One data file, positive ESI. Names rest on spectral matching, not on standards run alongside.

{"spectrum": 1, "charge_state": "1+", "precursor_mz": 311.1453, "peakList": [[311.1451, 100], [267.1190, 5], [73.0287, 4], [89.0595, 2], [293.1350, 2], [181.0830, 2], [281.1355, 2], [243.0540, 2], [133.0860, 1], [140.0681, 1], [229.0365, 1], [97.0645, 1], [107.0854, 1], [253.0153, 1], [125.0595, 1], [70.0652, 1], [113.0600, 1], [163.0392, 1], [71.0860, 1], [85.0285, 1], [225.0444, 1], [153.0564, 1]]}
Formula only (level 4): C11H22N2O8, [M+H]+. tR 1.4 min.
Fragment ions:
311.1451: C11H23N2O8+ (precursor)
293.1350: C11H21N2O7+ loss of H2O
281.1355: C10H21N2O7+ loss of CH2O
267.1190: C9H19N2O7+ loss of C2H4O
181.0830: C5H13N2O5+
163.0392: C9H7O3+
133.0860: C6H13O3+
125.0595: C7H9O2+
113.0600: C6H9O2+
107.0854: C8H11+
97.0645: C6H9O+
89.0595: C4H9O2+
85.0285: C4H5O2+
73.0287: C3H5O2+
71.0860: C5H11+
70.0652: C4H8N+

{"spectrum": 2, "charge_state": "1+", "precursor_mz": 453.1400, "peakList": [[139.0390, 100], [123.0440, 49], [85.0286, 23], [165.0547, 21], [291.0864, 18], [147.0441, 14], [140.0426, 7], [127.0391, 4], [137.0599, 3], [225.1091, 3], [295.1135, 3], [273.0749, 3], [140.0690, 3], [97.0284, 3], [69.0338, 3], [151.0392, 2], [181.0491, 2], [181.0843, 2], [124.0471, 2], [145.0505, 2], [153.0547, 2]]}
C21H25O11+; most likely C21H24O11 as [M+H]+. No structure assigned. Likely class: Flavonoids. Estimated probability 0.98. tR 1.2 min.
Candidates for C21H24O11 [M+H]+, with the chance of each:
Catechin 7-O-glucopyranoside, OCC1OC(Oc2cc(O)c3c(c2)OC(c2ccc(O)c(O)c2)C(O)C3)C(O)C(O)C1O 0.50
Catechin-5-O-glucoside, OCC1OC(Oc2cc(O)cc3c2CC(O)C(c2ccc(O)c(O)c2)O3)C(O)C(O)C1O 0.17
Catechin 4'-O-glucopyranoside, OCC1OC(Oc2ccc(C3Oc4cc(O)cc(O)c4CC3O)cc2O)C(O)C(O)C1O 0.07
Catechin 3'-glucoside, OCC1OC(Oc2cc(C3Oc4cc(O)cc(O)c4CC3O)ccc2O)C(O)C(O)C1O 0.05
something else 0.21
Fragment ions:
291.0864: C15H15O6+
165.0547: C9H9O3+
147.0441: C9H7O2+
139.0390: C7H7O3+
123.0440: C7H7O2+
85.0286: C4H5O2+

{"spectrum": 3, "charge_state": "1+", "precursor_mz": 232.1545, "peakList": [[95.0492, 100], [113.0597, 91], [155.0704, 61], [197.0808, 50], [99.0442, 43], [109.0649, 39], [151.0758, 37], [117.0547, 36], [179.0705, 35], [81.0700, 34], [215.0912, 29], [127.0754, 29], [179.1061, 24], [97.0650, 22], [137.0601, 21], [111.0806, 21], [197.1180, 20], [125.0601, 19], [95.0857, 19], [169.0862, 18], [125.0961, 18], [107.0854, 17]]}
C11H22NO4+; most likely C11H18O4 as [M+NH4]+. No structure assigned. Estimated probability 0.95. tR 1.3 min.
Fragment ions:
197.1180: C11H17O3+ loss of H2O + NH3
179.1061: C11H15O2+ loss of 2 H2O + NH3
169.0862: C9H13O3+ loss of C2H9NO
155.0704: C8H11O3+ loss of C3H11NO
151.0758: C9H11O2+ loss of C2H11NO2
137.0601: C8H9O2+ loss of C3H13NO2
127.0754: C7H11O2+
125.0601: C7H9O2+
117.0547: C5H9O3+
113.0597: C6H9O2+
111.0806: C7H11O+
109.0649: C7H9O+
107.0854: C8H11+
99.0442: C5H7O2+
97.0650: C6H9O+
95.0857: C7H11+
95.0492: C6H7O+
81.0700: C6H9+

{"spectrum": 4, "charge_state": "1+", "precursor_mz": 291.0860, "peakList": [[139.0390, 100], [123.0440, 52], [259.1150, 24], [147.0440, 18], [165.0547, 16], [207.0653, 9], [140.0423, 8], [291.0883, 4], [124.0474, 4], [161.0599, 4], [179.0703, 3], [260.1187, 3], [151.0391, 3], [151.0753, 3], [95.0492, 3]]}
[M+H]+, C15H14O6, Oc1cc(O)c2c(c1)OC(c1ccc(O)c(O)c1)C(O)C2, epicatechin [level 2] The spectrum does not separate it from 3`,4,4`,5,7-Pentahydroxyflavan (Oc1cc(O)c2c(c1)OC(c1ccc(O)c(O)c1)CC2O). Belongs to Phenylpropanoids and polyketides > Flavonoids. tR 1.4 min.
Fragment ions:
291.0883: C15H15O6+ (precursor)
207.0653: C11H11O4+ loss of C4H4O2
179.0703: C10H11O3+
165.0547: C9H9O3+
161.0599: C10H9O2+
151.0391: C8H7O3+
147.0440: C9H7O2+
139.0390: C7H7O3+
123.0440: C7H7O2+
95.0492: C6H7O+

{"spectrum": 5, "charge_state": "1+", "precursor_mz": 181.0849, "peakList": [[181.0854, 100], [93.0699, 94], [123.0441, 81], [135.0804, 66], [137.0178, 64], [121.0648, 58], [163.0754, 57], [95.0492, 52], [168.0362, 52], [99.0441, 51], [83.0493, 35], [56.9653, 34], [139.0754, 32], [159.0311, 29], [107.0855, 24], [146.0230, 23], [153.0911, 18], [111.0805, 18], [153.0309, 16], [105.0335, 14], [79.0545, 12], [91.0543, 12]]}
The ion is C10H13O3+. Estimated probability 1.00. tR 1.3 min.
Fragment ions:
181.0854: C10H13O3+ (precursor)
163.0754: C10H11O2+ loss of H2O
153.0911: C9H13O2+ loss of CO
139.0754: C8H11O2+ loss of C2H2O
135.0804: C9H11O+ loss of CH2O2
123.0441: C7H7O2+ loss of C3H6O
121.0648: C8H9O+ loss of C2H4O2
111.0805: C7H11O+ loss of C3H2O2
107.0855: C8H11+ loss of C2H2O3
105.0335: C7H5O+ loss of C3H8O2
99.0441: C5H7O2+ loss of C5H6O
95.0492: C6H7O+ loss of C4H6O2
93.0699: C7H9+ loss of C3H4O3
91.0543: C7H7+ loss of C3H6O3
83.0493: C5H7O+ loss of C5H6O2
79.0545: C6H7+

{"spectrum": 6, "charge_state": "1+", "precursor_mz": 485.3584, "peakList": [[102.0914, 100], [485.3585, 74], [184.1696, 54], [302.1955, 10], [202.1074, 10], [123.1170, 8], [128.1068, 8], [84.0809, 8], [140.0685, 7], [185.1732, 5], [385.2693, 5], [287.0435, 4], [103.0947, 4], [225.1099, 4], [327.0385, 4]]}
C26H49N2O6+; most likely C26H48N2O6 as [M+H]+. No structure assigned. Estimated probability 0.96. tR 1.3 min.
Candidates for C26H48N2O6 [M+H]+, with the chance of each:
CC1(C)CC(OC(=O)CCC(=O)OC2CC(C)(C)N(CCO)C(C)(C)C2)CC(C)(C)N1CCO 0.49
CCON1C(C)(C)CC(OC(=O)CCC(=O)OC2CC(C)(C)N(OCC)C(C)(C)C2)CC1(C)C 0.05
something else 0.46
Fragment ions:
485.3585: C26H49N2O6+ (precursor)
385.2693: C20H37N2O5+
302.1955: C15H28NO5+
202.1074: C9H16NO4+
184.1696: C11H22NO+
128.1068: C7H14NO+
123.1170: C9H15+
102.0914: C5H12NO+
84.0809: C5H10N+

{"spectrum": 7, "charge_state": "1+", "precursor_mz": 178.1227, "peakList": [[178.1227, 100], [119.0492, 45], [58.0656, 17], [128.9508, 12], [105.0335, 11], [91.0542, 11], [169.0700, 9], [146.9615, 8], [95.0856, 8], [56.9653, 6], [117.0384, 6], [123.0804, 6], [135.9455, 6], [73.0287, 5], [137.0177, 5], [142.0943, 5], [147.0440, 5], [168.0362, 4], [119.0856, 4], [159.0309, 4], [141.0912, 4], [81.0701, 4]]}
C11H16NO+; most likely C11H15NO as [M+H]+. No structure assigned. Estimated probability 0.94. tR 1.3 min.
Fragment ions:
178.1227: C11H16NO+ (precursor)
119.0856: C9H11+ loss of C2H5NO
119.0492: C8H7O+ loss of C3H9N
105.0335: C7H5O+ loss of C4H11N
95.0856: C7H11+ loss of C4H5NO
91.0542: C7H7+ loss of C4H9NO
81.0701: C6H9+ loss of C5H7NO
58.0656: C3H8N+

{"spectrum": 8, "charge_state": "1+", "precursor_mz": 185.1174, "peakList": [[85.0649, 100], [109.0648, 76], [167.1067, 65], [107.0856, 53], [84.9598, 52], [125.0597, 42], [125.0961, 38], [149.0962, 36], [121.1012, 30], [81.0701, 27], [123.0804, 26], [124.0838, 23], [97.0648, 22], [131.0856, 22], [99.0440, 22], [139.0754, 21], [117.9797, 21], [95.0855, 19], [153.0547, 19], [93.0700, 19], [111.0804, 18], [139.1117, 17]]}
The ion is C10H17O3+. Estimated probability 0.99. tR 1.4 min.
Fragment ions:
167.1067: C10H15O2+ loss of H2O
149.0962: C10H13O+ loss of 2 H2O
139.1117: C9H15O+ loss of CH2O2
139.0754: C8H11O2+ loss of C2H6O
131.0856: C10H11+ loss of 3 H2O
125.0597: C7H9O2+ loss of C3H8O
111.0804: C7H11O+ loss of C3H6O2
109.0648: C7H9O+ loss of C3H8O2
107.0856: C8H11+ loss of C2H6O3
99.0440: C5H7O2+ loss of C5H10O
97.0648: C6H9O+ loss of C4H8O2
95.0855: C7H11+ loss of C3H6O3
93.0700: C7H9+ loss of C3H8O3
85.0649: C5H9O+
81.0701: C6H9+

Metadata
Species: Homo sapiens
Mass spectrometer: Q Exactive
Method: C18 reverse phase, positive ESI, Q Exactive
Material: arm skin swab
Extract: ethanol-water (9:1)
Time: day 2
Tags: SEED, untargeted metabolomics, fecal
MassIVE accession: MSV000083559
